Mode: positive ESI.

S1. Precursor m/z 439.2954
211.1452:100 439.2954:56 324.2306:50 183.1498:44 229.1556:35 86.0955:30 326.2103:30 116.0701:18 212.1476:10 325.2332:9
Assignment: Likely formula C22H38N4O5 ([M+H]+, ion C22H39N4O5+). Likely class: Polypeptides. Confidence 0.99. tR 2.6 min.
Peaks:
  439.2954 = C22H39N4O5+ precursor
  326.2103 = C21H28NO2+
  229.1556 = C11H21N2O3+
  211.1452 = C11H19N2O2+
  183.1498 = C10H19N2O+
  116.0701 = C5H10NO2+
  86.0955 = C5H12N+
Ranked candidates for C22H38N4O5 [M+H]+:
  CC(C)CC(N)C(=O)N1CCCC1C(=O)NC(CC(C)C)C(=O)N1CCCC1C(=O)O (in silico), p=7%
  CCC(C)C(N)C(=O)N1CCCC1C(=O)NC(CC(C)C)C(=O)N1CCCC1C(=O)O (in silico), p=4%
  CCC(C)C(NC(=O)C1CCCN1C(=O)C(N)CC(C)C)C(=O)N1CCCC1C(=O)O (in silico), p=3%
  something else, p=86%

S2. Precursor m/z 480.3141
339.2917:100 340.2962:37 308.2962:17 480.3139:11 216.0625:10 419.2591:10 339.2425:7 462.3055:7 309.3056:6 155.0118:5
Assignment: Likely formula C23H46NO7P ([M+H]+, ion C23H47NO7P+). Likely class: Glycerophospholipids. Confidence 0.96. tR 4.9 min.
Peaks:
  419.2591 = C21H40O6P+ (loss of C2H7NO)
  339.2917 = C21H39O3+
  308.2962 = C20H38NO+
  216.0625 = C5H15NO6P+

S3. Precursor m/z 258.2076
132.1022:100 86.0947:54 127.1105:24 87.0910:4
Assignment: Likely formula C14H27NO3 ([M+H]+, ion C14H28NO3+). Confidence 0.96. tR 3.8 min.
Peaks:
  132.1022 = C6H14NO2+
  127.1105 = C8H15O+
  86.0947 = C5H12N+
Ranked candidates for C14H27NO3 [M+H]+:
  Leu-C8:0, CCCCCCCC(=O)NC(CC(C)C)C(=O)O, p=14%
  3-methyl-2-(octanoylamino)pentanoic acid, CCCCCCCC(=O)NC(C(=O)O)C(C)CC (in silico), p=6%
  something else, p=80%

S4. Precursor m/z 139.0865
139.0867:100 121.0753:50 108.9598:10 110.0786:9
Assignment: Likely formula C7H10N2O ([M+H]+, ion C7H11N2O+). Confidence 0.90. tR 4.4 min.
Peaks:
  139.0867 = C7H11N2O+ precursor
  121.0753 = C7H9N2+ (loss of H2O)
Ranked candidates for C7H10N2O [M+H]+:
  (5-cyclopropyl-1H-imidazol-2-yl)methanol, OCc1ncc(C2CC2)[nH]1, p=10%
  6-methyl-6,7-dihydro-5H-pyrrolo[1,2-a]imidazol-7-ol, CC1Cn2ccnc2C1O, p=6%
  (2-cyclopropyl-1H-imidazol-5-yl)methanol, OCc1cnc(C2CC2)[nH]1, p=5%
  something else, p=79%

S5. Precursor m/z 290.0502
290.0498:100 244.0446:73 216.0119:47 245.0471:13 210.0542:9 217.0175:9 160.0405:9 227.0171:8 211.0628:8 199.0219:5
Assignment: Likely formula C14H11NO4S ([M+H]+, ion C14H12NO4S+). Likely class: Naphthalenes. Confidence 0.96. tR 3.2 min.
Peaks:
  290.0498 = C14H12NO4S+ precursor
  244.0446 = C13H10NO2S+ (loss of CH2O2)
  227.0171 = C13H7O2S+ (loss of CH5NO2)
  216.0119 = C11H6NO2S+ (loss of C3H6O2)
  210.0542 = C13H8NO2+ (loss of CH4O2S)
  199.0219 = C12H7OS+ (loss of C2H5NO3)
  160.0405 = C9H6NO2+
Ranked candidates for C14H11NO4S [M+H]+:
  O=C1C2=C(SCCC(C(=O)O)N2)C(=O)c2ccccc21 (in silico), p=20%
  something else, p=80%

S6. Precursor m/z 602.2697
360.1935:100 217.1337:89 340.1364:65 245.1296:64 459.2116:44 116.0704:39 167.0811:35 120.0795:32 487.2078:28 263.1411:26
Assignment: Likely formula C29H39N5O7S ([M+H]+, ion C29H40N5O7S+). Likely class: Polypeptides. Confidence 0.99. tR 2.8 min.
Peaks:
  217.1337 = C13H17N2O+
  167.0811 = C8H11N2O2+
  120.0795 = C8H10N+
  116.0704 = C5H10NO2+
Ranked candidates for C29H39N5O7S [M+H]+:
  CSCCC(NC(=O)C1CCC(=O)N1)C(=O)N1CCCC1C(=O)NC(Cc1ccccc1)C(=O)N1CCCC1C(=O)O (in silico), p=21%
  something else, p=79%

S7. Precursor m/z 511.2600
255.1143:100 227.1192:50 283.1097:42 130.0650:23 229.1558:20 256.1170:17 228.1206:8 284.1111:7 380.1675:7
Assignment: Likely formula C27H34N4O6 ([M+H]+, ion C27H35N4O6+). Confidence 0.96. tR 3.0 min.
Peaks:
  283.1097 = C16H15N2O3+
  227.1192 = C14H15N2O+
  130.0650 = C9H8N+

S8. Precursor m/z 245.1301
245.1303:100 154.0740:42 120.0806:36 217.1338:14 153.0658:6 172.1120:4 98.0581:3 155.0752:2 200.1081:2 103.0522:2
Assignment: Composition C14H17N2O2+; not identified further. Likely class: Carboxylic acids and derivatives. Confidence 1.00. tR 2.6 min.
Peaks:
  245.1303 = C14H17N2O2+ precursor
  217.1338 = C13H17N2O+ (loss of CO)
  200.1081 = C13H14NO+ (loss of CH3NO)
  172.1120 = C12H14N+ (loss of C2H3NO2)
  153.0658 = C7H9N2O2+ (loss of C7H8)
  120.0806 = C8H10N+

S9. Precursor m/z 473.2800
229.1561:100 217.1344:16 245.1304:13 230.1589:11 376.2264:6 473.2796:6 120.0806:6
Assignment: Likely formula C25H36N4O5 ([M+H]+, ion C25H37N4O5+). Likely class: Polypeptides. Confidence 1.00. tR 2.6 min.
Peaks:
  473.2796 = C25H37N4O5+ precursor
  245.1304 = C19H17+
  217.1344 = C13H17N2O+
  120.0806 = C8H10N+
Ranked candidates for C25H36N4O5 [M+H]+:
  CCC(C)C(NC(=O)C1CCCN1C(=O)C(Cc1ccccc1)NC(=O)C1CCCN1)C(=O)O (in silico), p=19%
  CC(C)CC(NC(=O)C1CCCN1C(=O)C(Cc1ccccc1)NC(=O)C1CCCN1)C(=O)O (in silico), p=3%
  something else, p=78%

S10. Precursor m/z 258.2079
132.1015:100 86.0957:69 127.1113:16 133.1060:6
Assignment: Likely formula C14H27NO3 ([M+H]+, ion C14H28NO3+). Confidence 0.98. tR 3.8 min.
Peaks:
  132.1015 = C6H14NO2+
  127.1113 = C8H15O+
  86.0957 = C5H12N+
Ranked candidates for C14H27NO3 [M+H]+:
  Leu-C8:0, CCCCCCCC(=O)NC(CC(C)C)C(=O)O, p=14%
  3-methyl-2-(octanoylamino)pentanoic acid, CCCCCCCC(=O)NC(C(=O)O)C(C)CC (in silico), p=6%
  something else, p=80%

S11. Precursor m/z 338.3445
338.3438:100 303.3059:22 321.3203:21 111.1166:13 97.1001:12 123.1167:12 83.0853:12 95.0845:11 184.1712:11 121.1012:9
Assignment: Likely formula C22H43NO ([M+H]+, ion C22H44NO+). Likely class: Fatty Acyls. Confidence 0.95. tR 7.9 min.
Peaks:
  338.3438 = C22H44NO+ precursor
  303.3059 = C22H39+ (loss of H2O + NH3)
  123.1167 = C9H15+
  121.1012 = C9H13+
  111.1166 = C8H15+
  97.1001 = C7H13+
  95.0845 = C7H11+
  83.0853 = C6H11+

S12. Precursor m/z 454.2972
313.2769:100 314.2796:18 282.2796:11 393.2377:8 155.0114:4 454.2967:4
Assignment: C21H44NO7P, seen as [M+H]+: LPE 16:0. tR 4.7 min.
Peaks:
  454.2967 = C21H45NO7P+ precursor
  393.2377 = C19H38O6P+ (loss of C2H7NO)
  282.2796 = C18H36NO+

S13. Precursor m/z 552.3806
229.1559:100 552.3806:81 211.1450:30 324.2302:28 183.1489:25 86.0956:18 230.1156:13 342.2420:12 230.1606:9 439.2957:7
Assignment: Likely formula C28H49N5O6 ([M+H]+, ion C28H50N5O6+). Confidence 0.96. tR 2.8 min.
Peaks:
  552.3806 = C28H50N5O6+ precursor
  439.2957 = C27H39N2O3+
  342.2420 = C22H32NO2+
  324.2302 = C17H30N3O3+
  211.1450 = C11H19N2O2+
  183.1489 = C10H19N2O+
  86.0956 = C5H12N+
Ranked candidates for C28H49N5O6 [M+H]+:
  CC(C)CC(N)C(=O)N1CCCC1C(=O)NC(CC(C)C)C(=O)N1CCCC1C(=O)NC(CC(C)C)C(=O)O, p=33%
  CCC(C)C(N)C(=O)N1CCCC1C(=O)NC(C(=O)N1CCCC1C(=O)NC(C(=O)O)C(C)CC)C(C)CC (in silico), p=10%
  something else, p=57%

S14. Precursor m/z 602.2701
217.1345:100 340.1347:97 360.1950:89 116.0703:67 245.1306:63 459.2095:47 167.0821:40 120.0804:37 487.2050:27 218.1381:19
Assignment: Likely formula C29H39N5O7S ([M+H]+, ion C29H40N5O7S+). Confidence 0.99. tR 2.8 min.
Peaks:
  167.0821 = C8H11N2O2+
  120.0804 = C8H10N+
  116.0703 = C5H10NO2+
Ranked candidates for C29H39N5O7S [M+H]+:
  CSCCC(NC(=O)C1CCC(=O)N1)C(=O)N1CCCC1C(=O)NC(Cc1ccccc1)C(=O)N1CCCC1C(=O)O (in silico), p=21%
  something else, p=79%

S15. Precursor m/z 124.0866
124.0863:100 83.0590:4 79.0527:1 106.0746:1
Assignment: Composition C6H10N3+; not identified further. Confidence 0.98. tR 9.7 min.
Peaks:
  124.0863 = C6H10N3+ precursor
  83.0590 = C4H7N2+ (loss of C2H3N)

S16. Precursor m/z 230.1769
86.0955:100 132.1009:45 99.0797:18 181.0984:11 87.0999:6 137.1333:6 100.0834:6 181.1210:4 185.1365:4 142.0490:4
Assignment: Likely formula C12H23NO3 ([M+H]+, ion C12H24NO3+). Confidence 0.95. tR 3.2 min.
Peaks:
  181.1210 = C11H17O2+ (loss of CH7NO)
  137.1333 = C10H17+ (loss of C2H7NO3)
  132.1009 = C6H14NO2+ (loss of C6H10O)
  99.0797 = C6H11O+
  86.0955 = C5H12N+

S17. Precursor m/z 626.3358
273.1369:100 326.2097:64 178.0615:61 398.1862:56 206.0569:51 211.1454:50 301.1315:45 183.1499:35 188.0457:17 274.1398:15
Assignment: Likely formula C31H43N7O7 ([M+H]+, ion C31H44N7O7+). Likely class: Carboxylic acids and derivatives. Confidence 0.96. tR 3.1 min.
Peaks:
  273.1369 = C19H17N2+
  188.0457 = C9H6N3O2+
  183.1499 = C10H19N2O+
  178.0615 = C8H8N3O2+

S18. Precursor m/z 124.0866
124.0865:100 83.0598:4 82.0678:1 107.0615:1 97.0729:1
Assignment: Composition C6H10N3+; not identified further. Confidence 1.00. tR 9.5 min.
Peaks:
  124.0865 = C6H10N3+ precursor
  107.0615 = C6H7N2+ (loss of NH3)
  83.0598 = C4H7N2+ (loss of C2H3N)

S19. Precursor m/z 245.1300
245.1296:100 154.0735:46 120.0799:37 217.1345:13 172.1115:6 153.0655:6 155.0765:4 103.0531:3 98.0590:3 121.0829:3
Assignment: Composition C14H17N2O2+; not identified further. Confidence 1.00. tR 2.5 min.
Peaks:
  245.1296 = C14H17N2O2+ precursor
  217.1345 = C13H17N2O+ (loss of CO)
  172.1115 = C12H14N+ (loss of C2H3NO2)
  153.0655 = C7H9N2O2+ (loss of C7H8)
  120.0799 = C8H10N+
  103.0531 = C8H7+
  98.0590 = C5H8NO+

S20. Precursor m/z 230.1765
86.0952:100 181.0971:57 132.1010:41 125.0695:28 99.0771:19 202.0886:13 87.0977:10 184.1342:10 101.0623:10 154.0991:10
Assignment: Likely formula C12H23NO3 ([M+H]+, ion C12H24NO3+). Confidence 0.92. tR 3.2 min.
Peaks:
  184.1342 = C10H18NO2+ (loss of C2H6O)
  132.1010 = C6H14NO2+ (loss of C6H10O)
  86.0952 = C5H12N+
Ranked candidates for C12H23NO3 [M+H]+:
  2-(hexanoylamino)hexanoic acid, CCCCCC(=O)NC(CCCC)C(=O)O, p=20%
  Leu-C6:0, CCCCCC(=O)NC(CC(C)C)C(=O)O (in silico), p=9%
  2-(4-methylpentanoylamino)hexanoic acid, CCCCC(NC(=O)CCC(C)C)C(=O)O, p=6%
  4-methyl-2-(3-methylpentanoylamino)pentanoic acid, CCC(C)CC(=O)NC(CC(C)C)C(=O)O, p=3%
  something else, p=62%

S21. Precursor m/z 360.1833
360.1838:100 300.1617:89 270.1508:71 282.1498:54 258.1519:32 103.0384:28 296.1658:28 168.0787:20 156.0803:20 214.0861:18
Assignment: Likely formula C20H25NO5 ([M+H]+, ion C20H26NO5+). Confidence 0.94. tR 3.2 min.
Peaks:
  360.1838 = C20H26NO5+ precursor
  300.1617 = C18H22NO3+ (loss of C2H4O2)
  296.1658 = C19H22NO2+ (loss of CH2O2 + H2O)
  282.1498 = C18H20NO2+ (loss of C2H6O3)
  270.1508 = C17H20NO2+ (loss of C3H6O3)
  214.0861 = C13H12NO2+
  168.0787 = C12H10N+
  156.0803 = C11H10N+
  103.0384 = C4H7O3+

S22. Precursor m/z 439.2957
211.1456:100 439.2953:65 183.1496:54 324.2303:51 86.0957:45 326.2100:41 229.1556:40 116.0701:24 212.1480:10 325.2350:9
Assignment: Likely formula C22H38N4O5 ([M+H]+, ion C22H39N4O5+). Likely class: Polypeptides. Confidence 0.97. tR 2.6 min.
Peaks:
  439.2953 = C22H39N4O5+ precursor
  229.1556 = C11H21N2O3+
  183.1496 = C10H19N2O+
  116.0701 = C5H10NO2+
  86.0957 = C5H12N+
Ranked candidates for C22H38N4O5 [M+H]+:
  CC(C)CC(N)C(=O)N1CCCC1C(=O)NC(CC(C)C)C(=O)N1CCCC1C(=O)O (in silico), p=7%
  CCC(C)C(N)C(=O)N1CCCC1C(=O)NC(CC(C)C)C(=O)N1CCCC1C(=O)O (in silico), p=4%
  CCC(C)C(NC(=O)C1CCCN1C(=O)C(N)CC(C)C)C(=O)N1CCCC1C(=O)O (in silico), p=3%
  something else, p=86%

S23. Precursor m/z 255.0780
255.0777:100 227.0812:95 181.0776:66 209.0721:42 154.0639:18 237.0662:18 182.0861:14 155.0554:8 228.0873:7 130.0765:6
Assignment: Likely formula C14H10N2O3 ([M+H]+, ion C14H11N2O3+). Confidence 0.93. tR 3.2 min.
Peaks:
  255.0777 = C14H11N2O3+ precursor
  237.0662 = C14H9N2O2+ (loss of H2O)
  227.0812 = C13H11N2O2+ (loss of CO)
  209.0721 = C13H9N2O+ (loss of CH2O2)
  154.0639 = C11H8N+
Ranked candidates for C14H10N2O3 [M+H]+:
  9H-Pyrido(3,4-b)indole-3-carboxylic acid, 1-acetyl-, CC(=O)c1nc(C(=O)O)cc2c1[nH]c1ccccc12, p=9%
  O=C(O)c1cc2c([nH]c3ccccc32)c(C=CO)n1 (in silico), p=8%
  something else, p=83%

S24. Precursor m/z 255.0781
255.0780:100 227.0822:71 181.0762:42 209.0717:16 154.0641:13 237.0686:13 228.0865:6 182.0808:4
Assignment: Likely formula C14H10N2O3 ([M+H]+, ion C14H11N2O3+). Confidence 0.99. tR 3.2 min.
Peaks:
  255.0780 = C14H11N2O3+ precursor
  227.0822 = C13H11N2O2+ (loss of CO)
  209.0717 = C13H9N2O+ (loss of CH2O2)
  181.0762 = C12H9N2+ (loss of C2H2O3)
  154.0641 = C11H8N+
Ranked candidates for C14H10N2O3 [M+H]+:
  9H-Pyrido(3,4-b)indole-3-carboxylic acid, 1-acetyl-, CC(=O)c1nc(C(=O)O)cc2c1[nH]c1ccccc12, p=15%
  O=C(O)c1cc2c([nH]c3ccccc32)c(C=CO)n1 (in silico), p=10%
  something else, p=75%

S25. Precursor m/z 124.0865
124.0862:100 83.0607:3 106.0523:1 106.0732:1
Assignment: Composition C6H10N3+; not identified further. Confidence 0.96. tR 8.1 min.
Peaks:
  124.0862 = C6H10N3+ precursor
  83.0607 = C4H7N2+ (loss of C2H3N)

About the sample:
Organism or sample type: Escherichia coli
MS platform: maXis 4G
Run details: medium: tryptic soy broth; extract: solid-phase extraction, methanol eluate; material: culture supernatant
Data set: AMG Bloom Attack
